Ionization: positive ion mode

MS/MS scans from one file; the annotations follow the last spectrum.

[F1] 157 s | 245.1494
57.0453 = 0.02
70.0292 = 0.06 <C3H4NO+>
74.0716 = 0.42
86.0966 = 0.04
95.0858 = 0.05 <C7H11+>
97.1012 = 0.05 <C7H13+>
107.0856 = 0.04
121.1012 = 0.11 <C9H13+>
123.0804 = 0.03
125.0958 = 0.03
140.1070 = 0.18 <C8H14NO+>
149.0959 = 0.04
158.1182 = 0.09 <C8H16NO2+>
166.1231 = 0.14 <C10H16NO+>
184.1333 = 0.15 <C10H18NO2+>
189.1116 = 0.02
209.1287 = 1.00 <C11H17N2O2+>
210.1321 = 0.06
227.1394 = 0.41 <C11H19N2O3+>
245.1488 = 0.20 <C11H21N2O4+ precursor>
[F2] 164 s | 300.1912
70.0654 = 0.03 <C4H8N+>
84.0445 = 0.03 <C4H6NO+>
84.0809 = 0.02
86.0966 = 0.03 <C5H12N+>
89.0596 = 0.06
102.0915 = 0.05 <C5H12NO+>
112.0870 = 0.22 <C5H10N3+>
114.0661 = 0.02
123.1163 = 0.02
132.0770 = 0.06 <C4H10N3O2+>
141.0659 = 0.05 <C6H9N2O2+>
204.1500 = 0.09 <C12H18N3+>
217.0755 = 0.06
235.0860 = 0.02
240.1586 = 0.07 <C13H22NO3+>
250.1545 = 0.03 <C13H20N3O2+>
264.1720 = 0.13 <C14H22N3O2+>
268.1656 = 0.66 <C13H22N3O3+>
269.1685 = 0.03
282.1809 = 0.63 <C14H24N3O3+>
283.1848 = 0.06
300.1913 = 1.00 <C14H26N3O4+ precursor>
[F3] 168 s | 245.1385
67.0547 = 0.08 <C5H7+>
69.0703 = 0.14 <C5H9+>
79.0546 = 0.17 <C6H7+>
81.0701 = 0.14 <C6H9+>
93.0700 = 0.25 <C7H9+>
95.0857 = 0.16 <C7H11+>
107.0856 = 0.11 <C8H11+>
111.1170 = 0.18 <C8H15+>
119.0855 = 0.13 <C9H11+>
121.1013 = 0.91 <C9H13+>
125.0596 = 0.08 <C7H9O2+>
135.1167 = 0.27 <C10H15+>
139.1119 = 0.48 <C9H15O+>
145.1012 = 0.17 <C11H13+>
163.1120 = 0.46 <C11H15O+>
181.1229 = 0.14 <C11H17O2+>
182.1539 = 0.06
185.1173 = 0.09 <C10H17O3+>
191.1061 = 0.08 <C12H15O2+>
217.0755 = 0.09
227.1277 = 0.37 <C12H19O4+>
245.1383 = 1.00 <C12H21O5+ precursor>
[F4] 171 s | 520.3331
70.0655 = 0.03
87.0441 = 0.10 <C4H7O2+>
89.0598 = 1.00 <C4H9O2+ (*CCOCCO)>
107.0704 = 0.02
131.0704 = 0.03 <C6H11O3+>
133.0860 = 0.60 <C6H13O3+ (*CCOCCOCCO)>
177.1123 = 0.17 <C8H17O4+ (*CCOCCOCCOCCO)>
221.1389 = 0.02 <C10H21O5+ (*CCOCCOCCOCCOCCO)>
447.3482 = 0.03
503.3072 = 0.05 <C22H47O12+>
[F5] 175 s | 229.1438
57.0342 = 0.08 <C3H5O+>
67.0547 = 0.31 <C5H7+>
69.0340 = 0.10 <C4H5O+>
74.0721 = 0.22
79.0542 = 0.11 <C6H7+>
81.0700 = 0.08 <C6H9+>
91.0544 = 0.46 <C7H7+>
93.0699 = 0.39 <C7H9+>
95.0855 = 0.63 <C7H11+>
105.0696 = 0.08 <C8H9+>
109.0653 = 0.08 <C7H9O+>
109.1012 = 1.00 <C8H13+>
119.0855 = 0.65 <C9H11+>
122.0685 = 0.07
123.8731 = 0.07
137.0963 = 0.65 <C9H13O+>
155.1065 = 0.10 <C9H15O2+>
158.1541 = 0.28
165.0910 = 0.07 <C10H13O2+>
184.0344 = 0.10
210.1584 = 0.10
229.1428 = 0.41 <C12H21O4+ precursor>
[F6] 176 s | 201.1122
67.0546 = 0.46 <C5H7+>
71.0496 = 0.03
72.9375 = 0.02
81.0702 = 0.07 <C6H9+>
83.0856 = 0.03
88.9685 = 0.03
95.0857 = 0.08 <C7H11+>
100.1121 = 0.11
109.1012 = 1.00 <C8H13+>
115.9797 = 0.07
119.0857 = 0.08 <C9H11+>
128.9510 = 0.10
131.9743 = 0.22
135.9456 = 0.03
137.0964 = 0.14 <C9H13O+>
146.9616 = 0.07
149.9854 = 0.09
155.1068 = 0.24 <C9H15O2+>
155.9752 = 0.03
159.9695 = 0.10
173.1174 = 0.75 <C9H17O3+>
177.9808 = 0.03
[F7] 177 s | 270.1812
67.0547 = 0.05 <C5H7+>
70.0291 = 0.05 <C3H4NO+>
85.0398 = 0.11 <C3H5N2O+>
90.0550 = 0.21 <C3H8NO2+>
91.0542 = 0.06 <C7H7+>
93.0699 = 0.06 <C7H9+>
97.0397 = 0.36 <C4H5N2O+>
105.0699 = 0.05 <C8H9+>
132.0769 = 1.00 <C4H10N3O2+>
133.0811 = 0.06
139.1118 = 0.32 <C9H15O+>
147.1165 = 0.06 <C11H15+>
174.1283 = 0.05 <C12H16N+>
175.1122 = 0.05 <C12H15O+>
192.1386 = 0.07 <C12H18NO+>
192.9106 = 0.05
210.1496 = 0.05 <C12H20NO2+>
235.1444 = 0.45 <C13H19N2O2+>
252.1719 = 0.05 <C13H22N3O2+>
253.1546 = 0.85 <C13H21N2O3+>
254.1580 = 0.07
270.1813 = 0.46 <C13H24N3O3+ precursor>
[F8] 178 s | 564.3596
87.0441 = 0.11 <C4H7O2+>
89.0598 = 1.00 <C4H9O2+>
131.0704 = 0.04 <C6H11O3+>
133.0860 = 0.65 <C6H13O3+>
177.1123 = 0.16 <C8H17O4+>
221.1385 = 0.03 <C10H21O5+>
447.3482 = 0.03
547.3310 = 0.03 <C24H51O13+>
[F9] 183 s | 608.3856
86.0965 = 0.02
87.0442 = 0.15 <C4H7O2+>
89.0598 = 1.00 <C4H9O2+>
104.1072 = 0.02
117.0910 = 0.02 <C6H13O2+>
131.0704 = 0.04
133.0860 = 0.59 <C6H13O3+>
177.1122 = 0.14 <C8H17O4+>
290.1481 = 0.07
[F10] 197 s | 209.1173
67.0546 = 0.65 <C5H7+>
79.0544 = 0.40 <C6H7+>
81.0337 = 1.00 <C5H5O+>
81.0701 = 0.54 <C6H9+>
83.0493 = 0.30 <C5H7O+>
91.0542 = 0.27 <C7H7+>
93.0700 = 0.42 <C7H9+>
95.0492 = 0.34 <C6H7O+>
107.0492 = 0.62 <C7H7O+>
107.0855 = 0.26 <C8H11+>
111.0441 = 0.33 <C6H7O2+>
117.0699 = 0.24 <C9H9+>
119.0856 = 0.18 <C9H11+>
121.1013 = 0.54 <C9H13+>
131.0856 = 0.23 <C10H11+>
135.1169 = 0.32 <C10H15+>
145.0649 = 0.20 <C10H9O+>
145.1013 = 0.56 <C11H13+>
149.0963 = 0.19 <C10H13O+>
155.0857 = 0.31 <C12H11+>
163.1118 = 0.38 <C11H15O+>
173.0962 = 0.44 <C12H13O+>
[F11] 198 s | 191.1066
67.0545 = 0.13 <C5H7+>
79.0544 = 0.12 <C6H7+>
81.0700 = 0.10 <C6H9+>
91.0544 = 0.17 <C7H7+>
93.0700 = 0.10 <C7H9+>
95.0493 = 0.16 <C6H7O+>
97.0647 = 0.12 <C6H9O+>
107.0491 = 0.60 <C7H7O+>
107.0856 = 0.13 <C8H11+>
117.0699 = 0.13 <C9H9+>
121.1010 = 0.15 <C9H13+>
131.0856 = 0.30 <C10H11+>
135.1163 = 0.13 <C10H15+>
139.9821 = 0.13
145.0648 = 0.19 <C10H9O+>
145.1013 = 0.54 <C11H13+>
149.0963 = 0.11 <C10H13O+>
155.0858 = 0.24 <C12H11+>
163.1118 = 0.57 <C11H15O+>
167.9771 = 0.23
173.0962 = 0.91 <C12H13O+>
191.1068 = 1.00 <C12H15O2+ precursor>
[F12] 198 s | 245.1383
67.0546 = 0.11 <C5H7+>
69.0703 = 0.12 <C5H9+>
79.0545 = 0.20 <C6H7+>
81.0701 = 0.20 <C6H9+>
93.0699 = 0.23 <C7H9+>
95.0856 = 0.12 <C7H11+>
97.1012 = 0.19 <C7H13+>
107.0492 = 0.08 <C7H7O+>
107.0857 = 0.17 <C8H11+>
111.1169 = 0.14 <C8H15+>
119.0856 = 0.11 <C9H11+>
121.1013 = 0.90 <C9H13+>
125.0962 = 0.22 <C8H13O+>
135.1169 = 0.31 <C10H15+>
139.1119 = 0.47 <C9H15O+>
145.1013 = 0.21 <C11H13+>
163.1119 = 0.49 <C11H15O+>
181.1223 = 0.16 <C11H17O2+>
185.1174 = 0.16 <C10H17O3+>
189.1123 = 0.16 <C9H17O4+>
227.1280 = 0.41 <C12H19O4+>
245.1384 = 1.00 <C12H21O5+ precursor>
[F13] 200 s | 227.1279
55.0547 = 0.07 <C4H7+>
67.0546 = 0.15 <C5H7+>
69.0702 = 0.21 <C5H9+>
79.0544 = 0.34 <C6H7+>
81.0701 = 0.26 <C6H9+>
83.0492 = 0.08 <C5H7O+>
93.0699 = 0.47 <C7H9+>
95.0855 = 0.21 <C7H11+>
97.1011 = 0.07 <C7H13+>
107.0490 = 0.08 <C7H7O+>
107.0855 = 0.22 <C8H11+>
111.1168 = 0.11 <C8H15+>
119.0854 = 0.12 <C9H11+>
121.1012 = 1.00 <C9H13+>
125.0961 = 0.07 <C8H13O+>
131.0856 = 0.07 <C10H11+>
135.1169 = 0.32 <C10H15+>
139.1117 = 0.35 <C9H15O+>
145.1011 = 0.20 <C11H13+>
163.1119 = 0.35 <C11H15O+>
181.1222 = 0.09 <C11H17O2+>
227.1278 = 0.22 <C12H19O4+ precursor>
[F14] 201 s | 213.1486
55.0548 = 0.07 <C4H7+>
67.0547 = 0.14 <C5H7+>
69.0702 = 0.25 <C5H9+>
79.0545 = 0.16 <C6H7+>
81.0700 = 0.33 <C6H9+>
88.0757 = 0.11
93.0699 = 0.37 <C7H9+>
95.0855 = 0.09 <C7H11+>
97.0648 = 0.10 <C6H9O+>
97.1011 = 0.09 <C7H13+>
107.0856 = 0.19 <C8H11+>
109.1012 = 0.11 <C8H13+>
121.1012 = 0.60 <C9H13+>
131.0856 = 0.34 <C10H11+>
139.1119 = 0.39 <C9H15O+>
149.0962 = 1.00 <C10H13O+>
150.0999 = 0.07
153.0910 = 0.07 <C9H13O2+>
167.1069 = 0.15 <C10H15O2+>
178.1226 = 0.17
196.1334 = 0.24
213.1468 = 0.29 <C12H21O3+ precursor>
[F15] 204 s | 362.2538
69.0702 = 0.26 <C5H9+>
81.0701 = 0.70 <C6H9+>
93.0700 = 0.35 <C7H9+>
95.0492 = 0.36 <C6H7O+>
95.0855 = 0.33 <C7H11+>
107.0856 = 0.37 <C8H11+>
109.1014 = 0.34 <C8H13+>
119.0856 = 0.30 <C9H11+>
121.1013 = 0.44 <C9H13+>
123.0803 = 0.33 <C8H11O+>
125.0962 = 0.34 <C8H13O+>
137.0962 = 0.78 <C9H13O+>
147.1170 = 0.40 <C11H15+>
165.1279 = 0.34 <C11H17O+>
173.1176 = 0.78 <C9H17O3+>
189.1119 = 0.28 <C9H17O4+>
193.1217 = 0.27 <C12H17O2+>
211.1328 = 0.33
243.1584 = 0.29 <C13H23O4+>
273.1850 = 0.42 <C18H25O2+>
291.1954 = 1.00 <C18H27O3+>
309.2056 = 0.90 <C18H29O4+>
[F16] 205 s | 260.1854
62.0605 = 0.24 <C2H8NO+>
69.0703 = 0.04
95.0857 = 0.02
107.0854 = 0.03
135.1169 = 0.06 <C10H15+>
139.1120 = 0.03
152.1435 = 0.09 <C10H18N+>
153.1274 = 0.03
198.1489 = 0.03
224.1647 = 0.58 <C13H22NO2+>
225.1678 = 0.03
242.1752 = 1.00 <C13H24NO3+>
243.1575 = 0.03
243.1794 = 0.05
260.1858 = 0.04 <C13H26NO4+ precursor>
[F17] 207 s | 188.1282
55.0548 = 0.25 <C4H7+>
56.9654 = 0.07
58.0656 = 0.17 <C3H8N+>
67.0546 = 0.26 <C5H7+>
79.0545 = 1.00 <C6H7+>
81.0702 = 0.27 <C6H9+>
82.0653 = 0.34 <C5H8N+>
83.0857 = 0.20 <C6H11+>
88.0216 = 0.08
91.0544 = 0.07 <C7H7+>
95.0856 = 0.06 <C7H11+>
96.0809 = 0.07 <C6H10N+>
97.1013 = 0.13 <C7H13+>
97.9913 = 0.03
105.0700 = 0.06 <C8H9+>
107.0856 = 0.54 <C8H11+>
109.1012 = 0.07 <C8H13+>
124.0466 = 0.09
124.1121 = 0.88 <C8H14N+>
125.0960 = 0.08 <C8H13O+>
142.1591 = 0.19
170.1176 = 0.03
[F18] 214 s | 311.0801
68.0499 = 0.02
92.0495 = 0.22 <C6H6N+>
108.0444 = 0.39 <C6H6NO+>
110.0601 = 0.02 <C6H8NO+>
127.0503 = 0.02 <C5H7N2O2+>
154.0612 = 0.03 <C6H8N3O2+>
155.0691 = 0.05
156.0115 = 0.70 <C6H6NO2S+>
156.0769 = 0.83 <C6H10N3O2+>
157.0147 = 0.02
157.0809 = 0.02
173.0583 = 0.04
218.0233 = 0.13 <C6H8N3O4S+>
230.0796 = 0.03
245.1032 = 0.19 <C12H13N4O2+>
246.1071 = 0.02
311.0804 = 1.00 <C12H15N4O4S+ precursor>
[F19] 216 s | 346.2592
60.0448 = 1.00 <C2H6NO+>
67.0545 = 0.06 <C5H7+>
81.0701 = 0.07 <C6H9+>
83.0858 = 0.06 <C6H11+>
95.0854 = 0.06 <C7H11+>
97.1013 = 0.07 <C7H13+>
99.0806 = 0.17 <C6H11O+>
104.1071 = 0.15 <C5H14NO+>
107.0855 = 0.06 <C8H11+>
109.1012 = 0.06 <C8H13+>
119.0853 = 0.07 <C9H11+>
125.0962 = 0.07 <C8H13O+>
142.1230 = 0.15 <C8H16NO+>
160.1339 = 0.15 <C8H18NO2+>
173.1176 = 0.06 <C9H17O3+>
184.0736 = 0.07
196.1331 = 0.08
211.1331 = 0.20
275.2010 = 0.23 <C18H27O2+>
293.2112 = 0.06 <C18H29O3+>
328.2493 = 0.06 <C18H34NO4+>
346.2581 = 0.20 <C18H36NO5+ precursor>
[F20] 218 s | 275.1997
55.0548 = 0.08 <C4H7+>
69.0705 = 0.08 <C5H9+>
79.0548 = 0.12 <C6H7+>
81.0701 = 0.12 <C6H9+>
83.0859 = 0.08 <C6H11+>
84.9601 = 0.08
86.0603 = 0.08
91.0544 = 0.21 <C7H7+>
95.0858 = 0.09 <C7H11+>
99.9871 = 0.11
105.0699 = 0.41 <C8H9+>
107.0858 = 0.12 <C8H11+>
117.9975 = 0.08
119.0857 = 0.34 <C9H11+>
131.0859 = 0.10 <C10H11+>
133.1013 = 0.32 <C10H13+>
145.1015 = 0.07 <C11H13+>
147.1170 = 0.39 <C11H15+>
210.9506 = 0.23
257.1895 = 0.09 <C18H25O+>
258.1577 = 0.13
275.2002 = 1.00 <C18H27O2+ precursor>

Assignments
F1 (245.1494): Ion C11H21N2O4+, likely [M+H]+ of C11H20N2O4; structure open.
F2 (300.1912): Ion formula probably C14H26N3O4+.
F3 (245.1385): Ion C12H21O5+, likely [M+H]+ of C12H20O5; structure open.
Structure candidates for C12H20O5 [M+H]+, most likely first: Pandangolide 1a, CC1CCCCCC(O)C(=O)C(O)CC(=O)O1: 5% | 6-[5-(carboxymethyl)oxolan-2-yl]hexanoic acid, O=C(O)CCCCCC1CCC(CC(=O)O)O1: 5% | O=C(O)CCCCCCCC1OC(=O)CC1O: 3% | none of these: 87%
F4 (520.3331): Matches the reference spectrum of undecaethylene glycol. Formula C22H46O12, ion [M+NH4]+, structure OCCOCCOCCOCCOCCOCCOCCOCCOCCOCCOCCO.
F5 (229.1438): Ion C12H21O4+, likely [M+H]+ of C12H20O4; structure open. Estimated probability 0.95.
F6 (201.1122): Ion formula C10H17O4+; adduct and structure open. May be an in-source fragment. Estimated probability 1.00.
F7 (270.1812): Ion formula probably C13H24N3O3+. Estimated probability 0.76.
F8 (564.3596): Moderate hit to dodecaethylene glycol, OCCOCCOCCOCCOCCOCCOCCOCCOCCOCCOCCOCCO; C24H50O13 as [M+NH4]+. The formula is firmer than the structure.
F9 (608.3856): Level 3: C26H54O14 | [M+NH4]+ | HO-PEG13-OH or isomer | OCCOCCOCCOCCOCCOCCOCCOCCOCCOCCOCCOCCOCCO
F10 (209.1173): Ion formula C12H17O3+; adduct and structure open. Estimated probability 1.00.
F11 (191.1066): Ion formula C12H15O2+; adduct and structure open. May be an in-source fragment. Estimated probability 1.00.
F12 (245.1383): Ion C12H21O5+, likely [M+H]+ of C12H20O5; structure open. Estimated probability 0.93.
Structure candidates for C12H20O5 [M+H]+, most likely first: Pandangolide 1a, CC1CCCCCC(O)C(=O)C(O)CC(=O)O1: 5% | 6-[5-(carboxymethyl)oxolan-2-yl]hexanoic acid, O=C(O)CCCCCC1CCC(CC(=O)O)O1: 5% | O=C(O)CCCCCCCC1OC(=O)CC1O: 3% | none of these: 87%
F13 (227.1279): Ion formula C12H19O4+; adduct and structure open. Estimated probability 1.00. Co-elutes with F12, which gives this ion as a fragment: possibly formed in the source.
F14 (213.1486): Ion formula C12H21O3+; adduct and structure open. Estimated probability 1.00.
F15 (362.2538): Ion formula C18H36NO6+; adduct and structure open.
F16 (260.1854): Ion formula C13H26NO4+; adduct and structure open.
F17 (188.1282): Ion C9H18NO3+, likely [M+H]+ of C9H17NO3; structure open.
Structure candidates for C9H17NO3 [M+H]+, most likely first: 8-amino-7-oxononanoic acid, CC(N)C(=O)CCCCCC(=O)O: 6% | 2-Butenyl-4-methyl-threonine, CC=CCC(C)C(O)C(N)C(=O)O: 4% | none of these: 90%
F18 (311.0801): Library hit: Sulfadimethoxine; C12H14N4O4S; [M+H]+; COc1cc(NS(=O)(=O)c2ccc(N)cc2)nc(OC)n1. The isomer Sulfadoxine (COc1ncnc(NS(=O)(=O)c2ccc(N)cc2)c1OC) fits about as well.
F19 (346.2592): Ion formula probably C18H36NO5+.
F20 (275.1997): Ion formula C18H27O2+; adduct and structure open. Possibly an in-source product of F19.
